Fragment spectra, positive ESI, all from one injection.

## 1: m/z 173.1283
60.0557 : 5.2
70.0652 : 7.3 = C4H8N+
84.0808 : 100.0 = C5H10N+ loss of C3H7NO2
86.0962 : 3.4
116.0707 : 5.7 = C5H10NO2+ loss of C3H7N
128.1004 : 2.6
130.0863 : 40.7 = C6H12NO2+ loss of C2H5N
130.1227 : 11.7 = C7H16NO+ loss of HNCO
-> Composition C8H17N2O2+; not identified further. Confidence 1.00. Retention 13.2 min. CE 40.

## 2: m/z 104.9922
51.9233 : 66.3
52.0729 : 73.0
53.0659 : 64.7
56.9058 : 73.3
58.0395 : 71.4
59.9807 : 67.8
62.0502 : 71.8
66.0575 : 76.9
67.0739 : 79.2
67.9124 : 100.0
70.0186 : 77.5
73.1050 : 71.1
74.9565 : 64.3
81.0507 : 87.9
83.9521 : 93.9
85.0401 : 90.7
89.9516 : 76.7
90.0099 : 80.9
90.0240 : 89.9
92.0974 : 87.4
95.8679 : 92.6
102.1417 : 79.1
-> Unknown. Retention 9.9 min. CE 40.

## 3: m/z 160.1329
55.0180 : 3.9
56.0498 : 3.5
60.0810 : 40.6 = C3H10N+
70.0651 : 5.6 = C4H8N+ loss of C4H10O2
85.0284 : 18.8 = C4H5O2+ loss of C4H13N
98.0601 : 100.0 = C5H8NO+ loss of C3H10O
102.0914 : 15.4 = C5H12NO+ loss of C3H6O
103.0390 : 62.2
103.0640 : 2.6
116.0707 : 26.4 = C5H10NO2+ loss of C3H8
144.0658 : 15.5
-> Composition C8H18NO2+; not identified further. Confidence 0.96. Retention 8.9 min. CE 40.

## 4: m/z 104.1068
58.0654 : 5.0 = C3H8N+ loss of C2H6O
60.0810 : 18.9 = C3H10N+ loss of C2H4O
68.9679 : 0.9
104.1070 : 100.0 = C5H14NO+ precursor
-> Composition C5H14NO+; not identified further. Class: Organonitrogen compounds. Confidence 1.00. Retention 7.9 min. CE 40.

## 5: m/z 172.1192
59.0607 : 100.0 = C2H7N2+
114.0661 : 6.7 = C4H8N3O+ loss of C2H6N2
-> Composition C6H14N5O+; not identified further. Confidence 0.98. Retention 6.7 min. CE 40.

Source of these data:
Species: Mus musculus
MS platform: Thermo Q Exactive Orbitrap
Time: 2 hours after treatment
Treatment: vehicle (saline, oral gavage)
Material: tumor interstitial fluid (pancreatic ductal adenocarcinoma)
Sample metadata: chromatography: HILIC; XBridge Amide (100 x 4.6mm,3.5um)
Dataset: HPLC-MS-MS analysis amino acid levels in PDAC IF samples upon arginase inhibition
